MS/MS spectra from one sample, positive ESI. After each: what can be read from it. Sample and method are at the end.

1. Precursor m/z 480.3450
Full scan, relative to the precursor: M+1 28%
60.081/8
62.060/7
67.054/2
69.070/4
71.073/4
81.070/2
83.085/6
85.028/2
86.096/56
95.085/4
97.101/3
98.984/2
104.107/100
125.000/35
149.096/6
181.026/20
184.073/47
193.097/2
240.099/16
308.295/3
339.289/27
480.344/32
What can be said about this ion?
C24H51NO6P+; most likely C24H50NO6P as [M+H]+. No structure assigned. RT 293 s. Collision energy 35.
Assigned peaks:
  60.081 C3H10N+
  62.060 C2H8NO+
  69.070 C5H9+
  83.085 C6H11+
  86.096 C5H12N+
  104.107 C5H14NO+
  125.000 C2H6O4P+
  149.096 C10H13O+
  181.026 C5H10O5P+
  184.073 C5H15NO4P+
  240.099 C8H19NO5P+
  339.289 C21H39O3+
  480.344 precursor

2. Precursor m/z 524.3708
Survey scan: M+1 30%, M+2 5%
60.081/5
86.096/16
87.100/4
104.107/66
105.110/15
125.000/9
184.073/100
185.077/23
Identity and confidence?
LPC 18:0, C26H54NO7P, [M+H]+; lysophosphatidylcholine by its class-specific fragments. The spectrum gives chain length, not branching or attachment site. RT 294 s. Collision energy 35.
Assigned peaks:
  60.081 C3H10N+
  86.096 C5H12N+
  104.107 C5H14NO+
  125.000 C2H6O4P+
  184.073 C5H15NO4P+

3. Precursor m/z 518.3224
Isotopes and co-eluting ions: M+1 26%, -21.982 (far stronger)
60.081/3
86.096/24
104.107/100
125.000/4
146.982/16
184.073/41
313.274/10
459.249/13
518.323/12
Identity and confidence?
C24H50NO7P, [M+Na]+: LPC 16:0 or an isomer (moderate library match). RT 294 s. Collision energy 35.
Assigned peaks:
  60.081 C3H10N+
  86.096 C5H12N+
  104.107 C5H14NO+
  146.982 C2H5NaO4P+
  518.323 precursor

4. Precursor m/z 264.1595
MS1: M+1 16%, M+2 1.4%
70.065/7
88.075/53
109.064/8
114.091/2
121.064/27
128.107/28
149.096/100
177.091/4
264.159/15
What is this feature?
The ion is C15H22NO3+. Likely class: Organooxygen compounds. RT 294 s. Collision energy 35.
Assigned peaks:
  70.065 C4H8N+
  88.075 C4H10NO+
  109.064 C7H9O+
  121.064 C8H9O+
  128.107 C7H14NO+
  149.096 C10H13O+
  264.159 precursor

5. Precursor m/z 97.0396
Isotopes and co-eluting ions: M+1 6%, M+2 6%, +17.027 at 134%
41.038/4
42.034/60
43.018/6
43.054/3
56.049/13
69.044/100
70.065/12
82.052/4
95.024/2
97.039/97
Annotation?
C4H5N2O+; most likely C4H4N2O as [M+H]+. No structure assigned. RT 295 s. Collision energy 35.
Assigned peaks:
  42.034 C2H4N+ (C2HNO lost)
  43.018 C2H3O+ (C2H2N2 lost)
  69.044 C3H5N2+ (CO lost)
  97.039 precursor

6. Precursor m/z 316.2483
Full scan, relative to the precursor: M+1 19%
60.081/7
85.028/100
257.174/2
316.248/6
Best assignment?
CAR 10:0, C17H33NO4, [M+H]+ (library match). RT 295 s. Collision energy 35.
Assigned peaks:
  60.081 C3H10N+
  85.028 C4H5O2+
  316.248 precursor

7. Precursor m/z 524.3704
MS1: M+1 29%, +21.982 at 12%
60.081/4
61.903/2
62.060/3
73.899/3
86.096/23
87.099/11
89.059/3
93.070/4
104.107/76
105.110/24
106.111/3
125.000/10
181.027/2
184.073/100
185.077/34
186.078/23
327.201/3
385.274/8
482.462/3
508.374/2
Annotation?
Lipid: LPC 18:0 (C26H54NO7P, [M+H]+). RT 295 s. Collision energy 35.
Assigned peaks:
  60.081 C3H10N+
  86.096 C5H12N+
  104.107 C5H14NO+
  125.000 C2H6O4P+
  184.073 C5H15NO4P+

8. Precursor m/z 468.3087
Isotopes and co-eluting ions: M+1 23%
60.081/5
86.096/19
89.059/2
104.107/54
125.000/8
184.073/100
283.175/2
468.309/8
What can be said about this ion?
LPC 14:0, C22H46NO7P, [M+H]+; lysophosphatidylcholine by its class-specific fragments. RT 295 s. Collision energy 35.
Assigned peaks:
  60.081 C3H10N+
  86.096 C5H12N+
  104.107 C5H14NO+
  125.000 C2H6O4P+
  184.073 C5H15NO4P+
  468.309 precursor

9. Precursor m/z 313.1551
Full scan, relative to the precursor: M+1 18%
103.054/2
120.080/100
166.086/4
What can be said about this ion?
[M+H]+ of C18H20N2O3: Phe-Phe, NC(Cc1ccccc1)C(=O)NC(Cc1ccccc1)C(=O)O, or an isomer much like it. RT 296 s. Collision energy 35.
Structure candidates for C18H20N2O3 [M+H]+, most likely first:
  Phe-Phe, NC(Cc1ccccc1)C(=O)NC(Cc1ccccc1)C(=O)O 0.96
  not listed 0.04
Assigned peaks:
  120.080 C8H10N+

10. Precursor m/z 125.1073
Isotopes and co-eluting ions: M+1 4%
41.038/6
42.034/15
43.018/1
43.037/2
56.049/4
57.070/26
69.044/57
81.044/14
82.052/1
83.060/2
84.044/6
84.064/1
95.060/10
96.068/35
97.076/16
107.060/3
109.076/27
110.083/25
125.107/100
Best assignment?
The ion is C7H13N2+. Likely class: Azoles. RT 296 s. Collision energy 35.
Assigned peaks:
  41.038 C3H5+ (C4H8N2 lost)
  42.034 C2H4N+ (C5H9N lost)
  56.049 C3H6N+ (C4H7N lost)
  57.070 C4H9+ (C3H4N2 lost)
  69.044 C3H5N2+ (C4H8 lost)
  81.044 C4H5N2+ (C3H8 lost)
  95.060 C5H7N2+ (C2H6 lost)
  97.076 C5H9N2+ (C2H4 lost)
  109.076 C6H9N2+ (CH4 lost)
  125.107 precursor

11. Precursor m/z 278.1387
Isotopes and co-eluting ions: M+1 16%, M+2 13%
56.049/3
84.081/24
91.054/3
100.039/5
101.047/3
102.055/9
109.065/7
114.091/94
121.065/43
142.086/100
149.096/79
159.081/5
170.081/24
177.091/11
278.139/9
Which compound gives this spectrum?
The ion is C15H20NO4+. RT 296 s. Collision energy 35.
Assigned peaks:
  84.081 C5H10N+
  100.039 C4H6NO2+
  102.055 C4H8NO2+
  109.065 C7H9O+
  114.091 C6H12NO+
  121.065 C8H9O+
  142.086 C7H12NO2+
  149.096 C10H13O+
  159.081 C11H11O+
  170.081 C8H12NO3+
  177.091 C11H13O2+
  278.139 precursor

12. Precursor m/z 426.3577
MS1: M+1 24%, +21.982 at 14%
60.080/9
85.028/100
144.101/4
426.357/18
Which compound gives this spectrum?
The ion is C25H48NO4+. Likely class: Fatty Acyls. RT 296 s. Collision energy 35.
Assigned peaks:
  60.080 C3H10N+
  85.028 C4H5O2+
  426.357 precursor

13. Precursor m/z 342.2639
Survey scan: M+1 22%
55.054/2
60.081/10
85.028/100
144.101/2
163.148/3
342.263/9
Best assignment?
Fragments are those of a acylcarnitine. Mass fits CAR 12:1, C19H35NO4, as [M+H]+. RT 297 s. Collision energy 35.
Assigned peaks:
  60.081 C3H10N+
  85.028 C4H5O2+
  342.263 precursor

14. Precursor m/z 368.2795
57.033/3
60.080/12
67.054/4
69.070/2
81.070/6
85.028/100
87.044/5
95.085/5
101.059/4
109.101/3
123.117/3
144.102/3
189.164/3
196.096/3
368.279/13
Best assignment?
The ion is C21H38NO4+. Likely class: Fatty Acyls. RT 297 s. Collision energy 35.
Assigned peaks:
  60.080 C3H10N+
  81.070 C6H9+
  85.028 C4H5O2+
  87.044 C4H7O2+
  95.085 C7H11+
  101.059 C5H9O2+
  368.279 precursor

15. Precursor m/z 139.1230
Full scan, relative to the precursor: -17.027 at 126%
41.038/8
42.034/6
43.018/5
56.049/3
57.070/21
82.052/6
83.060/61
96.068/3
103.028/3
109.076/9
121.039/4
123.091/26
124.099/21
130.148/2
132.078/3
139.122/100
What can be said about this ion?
The ion is C8H15N2+. RT 297 s. Collision energy 35.
Assigned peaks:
  41.038 C3H5+ (C5H10N2 lost)
  42.034 C2H4N+ (C6H11N lost)
  56.049 C3H6N+ (C5H9N lost)
  57.070 C4H9+ (C4H6N2 lost)
  83.060 C4H7N2+ (C4H8 lost)
  109.076 C6H9N2+ (C2H6 lost)
  123.091 C7H11N2+ (CH4 lost)
  139.122 precursor

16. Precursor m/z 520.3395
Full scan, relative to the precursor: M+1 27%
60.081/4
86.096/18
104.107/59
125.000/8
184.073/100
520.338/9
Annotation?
Fragments are those of a lysophosphatidylcholine. Mass fits LPC 18:2, C26H50NO7P, as [M+H]+. Double-bond position and branching are not determined. RT 297 s. Collision energy 35.
Assigned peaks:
  60.081 C3H10N+
  86.096 C5H12N+
  104.107 C5H14NO+
  125.000 C2H6O4P+
  184.073 C5H15NO4P+
  520.338 precursor

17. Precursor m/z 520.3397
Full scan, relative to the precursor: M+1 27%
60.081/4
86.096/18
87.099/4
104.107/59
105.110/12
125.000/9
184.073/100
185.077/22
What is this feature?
Lipid: LPC 18:2 (C26H50NO7P, [M+H]+). RT 298 s. Collision energy 35.
Assigned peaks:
  86.096 C5H12N+
  104.107 C5H14NO+
  125.000 C2H6O4P+
  184.073 C5H15NO4P+

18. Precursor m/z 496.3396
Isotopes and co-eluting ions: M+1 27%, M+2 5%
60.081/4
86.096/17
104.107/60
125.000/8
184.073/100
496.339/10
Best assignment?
Level 3: LPC 16:0 | C24H50NO7P | [M+H]+. Branching and the place of the chain on the backbone are not determined. RT 298 s. Collision energy 35.
Assigned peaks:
  60.081 C3H10N+
  86.096 C5H12N+
  104.107 C5H14NO+
  125.000 C2H6O4P+
  184.073 C5H15NO4P+
  496.339 precursor

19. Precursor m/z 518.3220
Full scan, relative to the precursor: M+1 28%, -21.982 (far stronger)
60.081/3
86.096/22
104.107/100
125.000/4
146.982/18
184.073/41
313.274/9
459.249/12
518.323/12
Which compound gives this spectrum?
C24H50NO7P, [M+Na]+: LPC 16:0 or an isomer (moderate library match). Branching and the place of the chain on the backbone are not determined. RT 298 s. Collision energy 35.
Assigned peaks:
  60.081 C3H10N+
  86.096 C5H12N+
  104.107 C5H14NO+
  146.982 C2H5NaO4P+
  518.323 precursor

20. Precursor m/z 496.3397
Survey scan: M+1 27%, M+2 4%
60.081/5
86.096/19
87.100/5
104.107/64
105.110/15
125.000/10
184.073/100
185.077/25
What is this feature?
Level 3: LPC 16:0 | C24H50NO7P | [M+H]+. Branching and the place of the chain on the backbone are not determined. RT 299 s. Collision energy 35.
Assigned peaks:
  60.081 C3H10N+
  86.096 C5H12N+
  104.107 C5H14NO+
  125.000 C2H6O4P+
  184.073 C5H15NO4P+

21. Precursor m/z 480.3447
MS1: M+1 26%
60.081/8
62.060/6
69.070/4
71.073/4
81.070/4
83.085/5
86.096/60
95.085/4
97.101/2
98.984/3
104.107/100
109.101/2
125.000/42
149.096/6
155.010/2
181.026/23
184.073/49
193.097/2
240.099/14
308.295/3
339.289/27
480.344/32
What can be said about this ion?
C24H51NO6P+; most likely C24H50NO6P as [M+H]+. No structure assigned. RT 299 s. Collision energy 35.
Assigned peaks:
  60.081 C3H10N+
  62.060 C2H8NO+
  69.070 C5H9+
  81.070 C6H9+
  83.085 C6H11+
  86.096 C5H12N+
  104.107 C5H14NO+
  125.000 C2H6O4P+
  149.096 C10H13O+
  181.026 C5H10O5P+
  184.073 C5H15NO4P+
  240.099 C8H19NO5P+
  339.289 C21H39O3+
  480.344 precursor

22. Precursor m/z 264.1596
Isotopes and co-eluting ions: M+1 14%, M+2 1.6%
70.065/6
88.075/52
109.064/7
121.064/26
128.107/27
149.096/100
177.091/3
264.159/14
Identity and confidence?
C15H22NO3+; most likely C15H21NO3 as [M+H]+. No structure assigned. RT 299 s. Collision energy 35.
Structure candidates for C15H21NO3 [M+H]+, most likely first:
  1-(4-methoxyphenyl)-2-methyl-2-morpholin-4-ylpropan-1-one, COc1ccc(C(=O)C(C)(C)N2CCOCC2)cc1 0.49
  1-(3-methoxyphenyl)-2-methyl-2-morpholin-4-ylpropan-1-one, COc1cccc(C(=O)C(C)(C)N2CCOCC2)c1 0.26
  not listed 0.25
Assigned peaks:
  70.065 C4H8N+
  88.075 C4H10NO+
  109.064 C7H9O+
  121.064 C8H9O+
  128.107 C7H14NO+
  149.096 C10H13O+
  264.159 precursor

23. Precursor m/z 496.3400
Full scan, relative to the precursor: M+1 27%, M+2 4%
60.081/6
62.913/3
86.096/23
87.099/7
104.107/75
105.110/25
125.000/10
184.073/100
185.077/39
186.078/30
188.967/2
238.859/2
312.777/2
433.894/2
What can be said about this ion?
lysophosphatidylcholine; LPC 16:0; C24H50NO7P; [M+H]+. The spectrum gives chain length, not branching or attachment site. RT 299 s. Collision energy 35.
Assigned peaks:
  60.081 C3H10N+
  86.096 C5H12N+
  104.107 C5H14NO+
  125.000 C2H6O4P+
  184.073 C5H15NO4P+

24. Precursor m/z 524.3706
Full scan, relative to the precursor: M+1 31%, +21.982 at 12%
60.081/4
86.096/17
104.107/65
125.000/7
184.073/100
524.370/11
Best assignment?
Lipid: LPC 18:0 (C26H54NO7P, [M+H]+). The spectrum gives chain length, not branching or attachment site. RT 300 s. Collision energy 35.
Assigned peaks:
  60.081 C3H10N+
  86.096 C5H12N+
  104.107 C5H14NO+
  125.000 C2H6O4P+
  184.073 C5H15NO4P+
  524.370 precursor

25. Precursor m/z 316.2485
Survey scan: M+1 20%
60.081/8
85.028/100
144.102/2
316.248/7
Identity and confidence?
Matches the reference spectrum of CAR 10:0: C17H33NO4, ion [M+H]+. RT 300 s. Collision energy 35.
Assigned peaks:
  60.081 C3H10N+
  85.028 C4H5O2+
  144.102 C7H14NO2+
  316.248 precursor

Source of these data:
Organism: Homo sapiens
Acquired on: Thermo Orbitrap Fusion Lumos Tribrid
This injection: treatment: CD19 CAR T cell therapy; time: day 28 after CAR T infusion; material: bone marrow serum; clinical group: leukemia, long-term responder to CD19 CAR T therapy; method: HILIC positive; sample source: Bone marrow serum
Title: Immunometabolic determinants of long-term response in bone marrow of the leukemia patients receiving CD19 CAR T cell therapy
